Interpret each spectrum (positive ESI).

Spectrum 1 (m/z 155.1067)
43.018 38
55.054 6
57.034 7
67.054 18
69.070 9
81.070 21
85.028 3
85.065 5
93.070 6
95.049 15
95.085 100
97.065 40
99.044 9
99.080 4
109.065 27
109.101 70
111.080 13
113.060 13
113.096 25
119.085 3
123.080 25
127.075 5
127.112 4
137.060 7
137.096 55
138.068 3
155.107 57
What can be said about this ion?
C9H15O2+; most likely C9H14O2 as [M+H]+. No structure assigned. Retention 12.5 min.
Fragment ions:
43.018 C2H3O+
55.054 C4H7+
57.034 C3H5O+
67.054 C5H7+
69.070 C5H9+
81.070 C6H9+
85.065 C5H9O+
93.070 C7H9+
95.049 C6H7O+
95.085 C7H11+
97.065 C6H9O+
99.044 C5H7O2+
99.080 C6H11O+
109.065 C7H9O+
109.101 C8H13+
111.080 C7H11O+
113.060 C6H9O2+
113.096 C7H13O+
127.075 C7H11O2+
155.107 C9H15O2+ (precursor)

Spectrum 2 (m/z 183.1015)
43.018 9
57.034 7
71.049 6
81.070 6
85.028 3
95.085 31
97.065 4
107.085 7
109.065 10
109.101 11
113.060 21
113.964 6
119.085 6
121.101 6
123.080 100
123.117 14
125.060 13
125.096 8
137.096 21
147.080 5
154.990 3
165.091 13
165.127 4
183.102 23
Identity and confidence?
C10H15O3+; most likely C10H14O3 as [M+H]+. No structure assigned. Retention 12.5 min.
Fragment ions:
43.018 C2H3O+
57.034 C3H5O+
71.049 C4H7O+
81.070 C6H9+
95.085 C7H11+
107.085 C8H11+
109.065 C7H9O+
109.101 C8H13+
113.060 C6H9O2+
119.085 C9H11+
125.060 C7H9O2+
147.080 C10H11O+
165.091 C10H13O2+
183.102 C10H15O3+ (precursor)

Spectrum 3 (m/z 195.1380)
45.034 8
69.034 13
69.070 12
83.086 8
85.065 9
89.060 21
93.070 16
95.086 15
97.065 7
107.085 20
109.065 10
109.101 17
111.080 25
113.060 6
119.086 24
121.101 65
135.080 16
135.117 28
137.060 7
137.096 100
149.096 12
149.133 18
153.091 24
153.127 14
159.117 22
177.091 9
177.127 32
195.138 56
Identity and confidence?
Composition C12H19O2+; not identified further. Retention 12.5 min.
Fragment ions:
45.034 C2H5O+
69.034 C4H5O+
69.070 C5H9+
83.086 C6H11+
85.065 C5H9O+
93.070 C7H9+
95.086 C7H11+
97.065 C6H9O+
107.085 C8H11+
109.065 C7H9O+
109.101 C8H13+
111.080 C7H11O+
113.060 C6H9O2+
119.086 C9H11+
135.080 C9H11O+
135.117 C10H15+
137.060 C8H9O2+
149.096 C10H13O+
149.133 C11H17+
153.091 C9H13O2+
153.127 C10H17O+
159.117 C12H15+
177.127 C12H17O+
195.138 C12H19O2+ (precursor)

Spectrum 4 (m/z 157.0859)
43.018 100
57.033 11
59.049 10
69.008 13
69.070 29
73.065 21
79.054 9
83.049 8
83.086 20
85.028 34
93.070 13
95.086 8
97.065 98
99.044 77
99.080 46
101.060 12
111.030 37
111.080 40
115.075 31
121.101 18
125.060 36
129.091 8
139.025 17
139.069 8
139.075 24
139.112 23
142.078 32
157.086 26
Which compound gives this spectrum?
Composition C8H13O3+; not identified further. Retention 12.5 min.
Fragment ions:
43.018 C2H3O+
57.033 C3H5O+
59.049 C3H7O+
69.070 C5H9+
73.065 C4H9O+
79.054 C6H7+
83.049 C5H7O+
83.086 C6H11+
85.028 C4H5O2+
93.070 C7H9+
95.086 C7H11+
97.065 C6H9O+
99.044 C5H7O2+
99.080 C6H11O+
101.060 C5H9O2+
111.080 C7H11O+
115.075 C6H11O2+
125.060 C7H9O2+
129.091 C7H13O2+
139.075 C8H11O2+
157.086 C8H13O3+ (precursor)

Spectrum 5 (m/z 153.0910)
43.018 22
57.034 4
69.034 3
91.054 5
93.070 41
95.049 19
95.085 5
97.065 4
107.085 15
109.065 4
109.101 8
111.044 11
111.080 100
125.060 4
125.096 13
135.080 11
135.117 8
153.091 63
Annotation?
Composition C9H13O2+; not identified further. Retention 12.5 min.
Fragment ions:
43.018 C2H3O+
57.034 C3H5O+
91.054 C7H7+
93.070 C7H9+
95.049 C6H7O+
95.085 C7H11+
97.065 C6H9O+
107.085 C8H11+
109.065 C7H9O+
109.101 C8H13+
111.044 C6H7O2+
111.080 C7H11O+
125.060 C7H9O2+
135.080 C9H11O+
153.091 C9H13O2+ (precursor)

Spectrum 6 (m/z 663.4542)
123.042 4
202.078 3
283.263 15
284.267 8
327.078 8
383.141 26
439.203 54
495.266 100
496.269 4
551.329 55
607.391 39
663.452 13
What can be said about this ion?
C42H63O4P, [M+H]+: Tris(2,4-di-tert-butylphenyl)phosphate or an isomer (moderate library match). CC(C)(C)c1ccc(OP(=O)(Oc2ccc(C(C)(C)C)cc2C(C)(C)C)Oc2ccc(C(C)(C)C)cc2C(C)(C)C)c(C(C)(C)C)c1. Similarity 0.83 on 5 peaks. Retention 12.5 min.
Fragment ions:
383.141 C22H24O4P+
439.203 C26H32O4P+
495.266 C30H40O4P+
551.329 C34H48O4P+
607.391 C38H56O4P+
663.452 C42H64O4P+ (precursor)

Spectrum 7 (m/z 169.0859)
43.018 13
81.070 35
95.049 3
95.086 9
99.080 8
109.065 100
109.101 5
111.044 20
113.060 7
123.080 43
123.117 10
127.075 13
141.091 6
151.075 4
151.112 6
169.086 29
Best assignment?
Composition C9H13O3+; not identified further. Retention 12.6 min.
Fragment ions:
43.018 C2H3O+
81.070 C6H9+
95.086 C7H11+
99.080 C6H11O+
109.065 C7H9O+
111.044 C6H7O2+
113.060 C6H9O2+
127.075 C7H11O2+
141.091 C8H13O2+
151.075 C9H11O2+
169.086 C9H13O3+ (precursor)

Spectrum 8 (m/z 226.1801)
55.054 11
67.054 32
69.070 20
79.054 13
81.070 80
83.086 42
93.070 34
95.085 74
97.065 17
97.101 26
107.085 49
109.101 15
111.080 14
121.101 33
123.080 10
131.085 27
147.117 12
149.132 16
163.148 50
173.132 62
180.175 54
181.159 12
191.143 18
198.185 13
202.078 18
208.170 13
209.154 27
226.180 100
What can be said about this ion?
Level 3: related to the [M+H-H2O]+ ion of Brassylic acid, O=C(O)CCCCCCCCCCCC(=O)O, with +HN -O (-0.9840 Da). 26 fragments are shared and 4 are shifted. That gives C13H24NO2+. Probably O replaced by NH (such as acid to amide); the site is not known. The link is tentative. Retention 12.6 min.
Fragment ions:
79.054 C6H7+
81.070 C6H9+
83.086 C6H11+
93.070 C7H9+
95.085 C7H11+
97.065 C6H9O+
97.101 C7H13+
107.085 C8H11+
109.101 C8H13+
111.080 C7H11O+
131.085 C10H11+
147.117 C11H15+
149.132 C11H17+
163.148 C12H19+
173.132 C13H17+
180.175 C12H22N+
181.159 C12H21O+
191.143 C13H19O+
208.170 C13H22NO+
209.154 C13H21O2+
226.180 C13H24NO2+ (precursor)

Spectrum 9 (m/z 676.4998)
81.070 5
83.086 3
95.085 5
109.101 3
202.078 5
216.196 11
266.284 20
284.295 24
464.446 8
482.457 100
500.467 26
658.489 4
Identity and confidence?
C36H70NO10+; most likely C36H69NO10 as [M+H]+. No structure assigned. Retention 12.6 min.
Fragment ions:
81.070 C6H9+
95.085 C7H11+
216.196 C12H26NO2+
266.284 C18H36N+
284.295 C18H38NO+
464.446 C30H58NO2+
482.457 C30H60NO3+
500.467 C30H62NO4+
Structure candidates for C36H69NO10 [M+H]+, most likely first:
CCCCCCCCCCCCCCCC(O)C(COC1OC(C(=O)O)C(O)C(O)C1O)NC(=O)C(O)CCCCCCCCCC (in silico), p=0.19
none of these, p=0.81

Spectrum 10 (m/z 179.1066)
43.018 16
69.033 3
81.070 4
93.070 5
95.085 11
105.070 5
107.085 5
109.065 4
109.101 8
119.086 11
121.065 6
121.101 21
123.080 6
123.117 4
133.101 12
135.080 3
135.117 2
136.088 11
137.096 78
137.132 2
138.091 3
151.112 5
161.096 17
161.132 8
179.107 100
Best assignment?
Composition C11H15O2+; not identified further. Retention 12.6 min.
Fragment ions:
43.018 C2H3O+
81.070 C6H9+
93.070 C7H9+
95.085 C7H11+
105.070 C8H9+
107.085 C8H11+
109.065 C7H9O+
109.101 C8H13+
119.086 C9H11+
121.065 C8H9O+
133.101 C10H13+
136.088 C9H12O+•
151.112 C10H15O+
161.096 C11H13O+
179.107 C11H15O2+ (precursor)

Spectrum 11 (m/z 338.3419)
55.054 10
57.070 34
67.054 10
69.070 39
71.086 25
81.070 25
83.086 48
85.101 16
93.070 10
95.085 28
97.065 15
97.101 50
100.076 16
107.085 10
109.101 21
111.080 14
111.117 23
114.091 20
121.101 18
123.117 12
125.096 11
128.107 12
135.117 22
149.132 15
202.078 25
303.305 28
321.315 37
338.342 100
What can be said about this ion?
C22H43NO, seen as [M+H]+: FA 22:1 amide. Retention 12.6 min.
Fragment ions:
55.054 C4H7+
57.070 C4H9+
67.054 C5H7+
69.070 C5H9+
71.086 C5H11+
81.070 C6H9+
83.086 C6H11+
85.101 C6H13+
93.070 C7H9+
95.085 C7H11+
97.065 C6H9O+
97.101 C7H13+
100.076 C5H10NO+
107.085 C8H11+
109.101 C8H13+
111.080 C7H11O+
111.117 C8H15+
114.091 C6H12NO+
128.107 C7H14NO+
135.117 C10H15+
149.132 C11H17+
303.305 C22H39+
321.315 C22H41O+
338.342 C22H44NO+ (precursor)

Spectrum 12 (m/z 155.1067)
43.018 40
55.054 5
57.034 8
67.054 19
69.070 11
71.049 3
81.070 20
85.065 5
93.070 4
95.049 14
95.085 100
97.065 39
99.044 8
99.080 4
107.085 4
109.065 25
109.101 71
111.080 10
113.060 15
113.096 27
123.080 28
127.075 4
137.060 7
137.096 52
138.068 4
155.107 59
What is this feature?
C9H15O2+; most likely C9H14O2 as [M+H]+. No structure assigned. Retention 12.6 min.
Fragment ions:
43.018 C2H3O+
55.054 C4H7+
57.034 C3H5O+
67.054 C5H7+
69.070 C5H9+
81.070 C6H9+
85.065 C5H9O+
95.049 C6H7O+
95.085 C7H11+
97.065 C6H9O+
99.044 C5H7O2+
99.080 C6H11O+
109.065 C7H9O+
109.101 C8H13+
111.080 C7H11O+
113.060 C6H9O2+
113.096 C7H13O+
127.075 C7H11O2+
155.107 C9H15O2+ (precursor)

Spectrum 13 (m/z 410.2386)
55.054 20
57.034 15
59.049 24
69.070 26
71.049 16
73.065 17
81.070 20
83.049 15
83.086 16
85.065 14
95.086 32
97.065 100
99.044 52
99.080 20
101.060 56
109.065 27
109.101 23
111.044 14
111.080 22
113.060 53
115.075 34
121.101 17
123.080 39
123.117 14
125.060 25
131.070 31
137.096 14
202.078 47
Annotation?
C18H36NO9+; most likely C18H32O9 as [M+NH4]+. No structure assigned. Retention 12.6 min.
Fragment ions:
55.054 C4H7+
57.034 C3H5O+
59.049 C3H7O+
69.070 C5H9+
71.049 C4H7O+
73.065 C4H9O+
81.070 C6H9+
83.049 C5H7O+
83.086 C6H11+
85.065 C5H9O+
95.086 C7H11+
97.065 C6H9O+
99.044 C5H7O2+
99.080 C6H11O+
101.060 C5H9O2+
109.065 C7H9O+
109.101 C8H13+
111.044 C6H7O2+
111.080 C7H11O+
113.060 C6H9O2+
115.075 C6H11O2+
125.060 C7H9O2+
131.070 C6H11O3+

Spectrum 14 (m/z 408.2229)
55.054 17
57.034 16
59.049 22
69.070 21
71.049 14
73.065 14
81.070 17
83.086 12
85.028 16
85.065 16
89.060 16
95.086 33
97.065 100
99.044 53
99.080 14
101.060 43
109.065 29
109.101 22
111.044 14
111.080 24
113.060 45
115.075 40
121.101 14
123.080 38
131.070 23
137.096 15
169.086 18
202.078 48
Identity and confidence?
C18H34NO9+; most likely C18H30O9 as [M+NH4]+. No structure assigned. Retention 12.6 min.
Fragment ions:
55.054 C4H7+
57.034 C3H5O+
59.049 C3H7O+
69.070 C5H9+
71.049 C4H7O+
73.065 C4H9O+
81.070 C6H9+
83.086 C6H11+
85.028 C4H5O2+
85.065 C5H9O+
89.060 C4H9O2+
95.086 C7H11+
97.065 C6H9O+
99.044 C5H7O2+
99.080 C6H11O+
101.060 C5H9O2+
109.065 C7H9O+
109.101 C8H13+
111.044 C6H7O2+
111.080 C7H11O+
113.060 C6H9O2+
115.075 C6H11O2+
131.070 C6H11O3+
169.086 C9H13O3+

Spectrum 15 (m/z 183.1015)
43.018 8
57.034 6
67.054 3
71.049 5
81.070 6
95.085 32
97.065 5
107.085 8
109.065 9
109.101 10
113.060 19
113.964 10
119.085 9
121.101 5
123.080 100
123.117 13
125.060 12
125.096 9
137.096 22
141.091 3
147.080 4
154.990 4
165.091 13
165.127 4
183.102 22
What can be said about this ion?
C10H15O3+; most likely C10H14O3 as [M+H]+. No structure assigned. Retention 12.6 min.
Fragment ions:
43.018 C2H3O+
57.034 C3H5O+
71.049 C4H7O+
81.070 C6H9+
95.085 C7H11+
97.065 C6H9O+
107.085 C8H11+
109.065 C7H9O+
109.101 C8H13+
113.060 C6H9O2+
119.085 C9H11+
125.060 C7H9O2+
165.091 C10H13O2+
183.102 C10H15O3+ (precursor)

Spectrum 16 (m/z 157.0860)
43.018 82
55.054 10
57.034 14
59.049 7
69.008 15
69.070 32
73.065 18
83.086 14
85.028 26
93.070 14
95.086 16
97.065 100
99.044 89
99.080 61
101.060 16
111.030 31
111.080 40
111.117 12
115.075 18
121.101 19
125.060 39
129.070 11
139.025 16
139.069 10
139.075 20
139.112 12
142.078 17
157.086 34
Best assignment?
Composition C8H13O3+; not identified further. Retention 12.6 min.
Fragment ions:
43.018 C2H3O+
55.054 C4H7+
57.034 C3H5O+
59.049 C3H7O+
69.070 C5H9+
73.065 C4H9O+
83.086 C6H11+
85.028 C4H5O2+
93.070 C7H9+
95.086 C7H11+
97.065 C6H9O+
99.044 C5H7O2+
99.080 C6H11O+
101.060 C5H9O2+
111.080 C7H11O+
115.075 C6H11O2+
125.060 C7H9O2+
139.075 C8H11O2+
157.086 C8H13O3+ (precursor)

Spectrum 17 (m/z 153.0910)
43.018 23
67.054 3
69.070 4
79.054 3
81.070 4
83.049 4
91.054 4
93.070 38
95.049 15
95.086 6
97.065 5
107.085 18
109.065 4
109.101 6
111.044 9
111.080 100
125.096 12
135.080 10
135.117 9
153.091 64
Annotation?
Composition C9H13O2+; not identified further. Retention 12.6 min.
Fragment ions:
43.018 C2H3O+
69.070 C5H9+
83.049 C5H7O+
91.054 C7H7+
93.070 C7H9+
95.049 C6H7O+
95.086 C7H11+
97.065 C6H9O+
107.085 C8H11+
109.101 C8H13+
111.044 C6H7O2+
111.080 C7H11O+
135.080 C9H11O+
153.091 C9H13O2+ (precursor)

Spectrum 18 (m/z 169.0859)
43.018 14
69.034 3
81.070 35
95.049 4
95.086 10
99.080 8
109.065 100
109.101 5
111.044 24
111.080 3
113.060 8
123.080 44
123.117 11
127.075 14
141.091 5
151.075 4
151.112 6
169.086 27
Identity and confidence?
Composition C9H13O3+; not identified further. Retention 12.7 min.
Fragment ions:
43.018 C2H3O+
81.070 C6H9+
95.086 C7H11+
99.080 C6H11O+
109.065 C7H9O+
111.044 C6H7O2+
113.060 C6H9O2+
127.075 C7H11O2+
141.091 C8H13O2+
151.075 C9H11O2+
169.086 C9H13O3+ (precursor)

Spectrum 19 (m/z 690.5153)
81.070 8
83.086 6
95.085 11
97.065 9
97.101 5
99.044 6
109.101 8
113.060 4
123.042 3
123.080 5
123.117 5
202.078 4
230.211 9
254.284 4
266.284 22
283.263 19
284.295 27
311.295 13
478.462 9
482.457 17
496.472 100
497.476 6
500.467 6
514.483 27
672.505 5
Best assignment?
C37H72NO10+; most likely C37H71NO10 as [M+H]+. No structure assigned. Retention 12.7 min.
Fragment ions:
81.070 C6H9+
83.086 C6H11+
95.085 C7H11+
97.065 C6H9O+
97.101 C7H13+
99.044 C5H7O2+
109.101 C8H13+
113.060 C6H9O2+
230.211 C13H28NO2+
266.284 C18H36N+
283.263 C18H35O2+
284.295 C18H38NO+
311.295 C20H39O2+
478.462 C31H60NO2+
482.457 C30H60NO3+
496.472 C31H62NO3+
500.467 C30H62NO4+
514.483 C31H64NO4+
672.505 C37H70NO9+
Structure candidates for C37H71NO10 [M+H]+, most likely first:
CCCCCCCCCCCCCCCC(O)C(COC1OC(C(=O)O)C(O)C(O)C1O)NC(=O)C(O)CCCCCCCCCCC (in silico), p=0.20
none of these, p=0.80

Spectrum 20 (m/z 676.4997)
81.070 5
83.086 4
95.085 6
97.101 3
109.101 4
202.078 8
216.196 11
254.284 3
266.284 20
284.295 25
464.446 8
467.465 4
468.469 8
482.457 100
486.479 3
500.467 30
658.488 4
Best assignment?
C36H70NO10+; most likely C36H69NO10 as [M+H]+. No structure assigned. Retention 12.7 min.
Fragment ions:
81.070 C6H9+
95.085 C7H11+
109.101 C8H13+
216.196 C12H26NO2+
266.284 C18H36N+
284.295 C18H38NO+
464.446 C30H58NO2+
482.457 C30H60NO3+
500.467 C30H62NO4+
Structure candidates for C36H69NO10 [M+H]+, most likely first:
CCCCCCCCCCCCCCCC(O)C(COC1OC(C(=O)O)C(O)C(O)C1O)NC(=O)C(O)CCCCCCCCCC (in silico), p=0.19
none of these, p=0.81

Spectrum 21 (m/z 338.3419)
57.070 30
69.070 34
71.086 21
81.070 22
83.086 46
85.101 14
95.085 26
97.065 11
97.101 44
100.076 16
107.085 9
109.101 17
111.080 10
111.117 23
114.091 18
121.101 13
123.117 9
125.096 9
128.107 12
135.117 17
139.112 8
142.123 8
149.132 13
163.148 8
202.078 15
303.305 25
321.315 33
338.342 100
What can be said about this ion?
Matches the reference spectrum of FA 22:1 amide: C22H43NO, ion [M+H]+. Retention 12.7 min.
Fragment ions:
57.070 C4H9+
69.070 C5H9+
71.086 C5H11+
81.070 C6H9+
83.086 C6H11+
85.101 C6H13+
95.085 C7H11+
97.065 C6H9O+
97.101 C7H13+
100.076 C5H10NO+
107.085 C8H11+
109.101 C8H13+
111.080 C7H11O+
111.117 C8H15+
114.091 C6H12NO+
128.107 C7H14NO+
135.117 C10H15+
139.112 C9H15O+
142.123 C8H16NO+
149.132 C11H17+
163.148 C12H19+
303.305 C22H39+
321.315 C22H41O+
338.342 C22H44NO+ (precursor)

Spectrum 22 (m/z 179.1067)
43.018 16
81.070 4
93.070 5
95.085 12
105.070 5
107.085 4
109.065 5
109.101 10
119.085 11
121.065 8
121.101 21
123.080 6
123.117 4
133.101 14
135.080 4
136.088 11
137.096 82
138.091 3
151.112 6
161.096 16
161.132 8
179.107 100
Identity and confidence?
C11H15O2+; most likely C11H14O2 as [M+H]+. No structure assigned. Retention 12.7 min.
Fragment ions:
43.018 C2H3O+
81.070 C6H9+
93.070 C7H9+
95.085 C7H11+
105.070 C8H9+
107.085 C8H11+
109.065 C7H9O+
109.101 C8H13+
119.085 C9H11+
121.065 C8H9O+
133.101 C10H13+
135.080 C9H11O+
136.088 C9H12O+•
151.112 C10H15O+
161.096 C11H13O+
179.107 C11H15O2+ (precursor)
Structure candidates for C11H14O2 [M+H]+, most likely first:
3-acetyl-2,4,4-trimethylcyclohexa-2,5-dien-1-one, CC(=O)C1=C(C)C(=O)C=CC1(C)C, p=0.16
2,6-dimethyl-6-(2-oxopropyl)cyclohexa-2,4-dien-1-one, CC(=O)CC1(C)C=CC=C(C)C1=O, p=0.10
5-acetyl-4,6,6-trimethylcyclohexa-2,4-dien-1-one, CC(=O)C1=C(C)C=CC(=O)C1(C)C, p=0.07
none of these, p=0.67

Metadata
Source given for the study: environmental samples
Material: algae extract
Method: laboratory 19
Extract: PPL solid-phase extraction
Dataset: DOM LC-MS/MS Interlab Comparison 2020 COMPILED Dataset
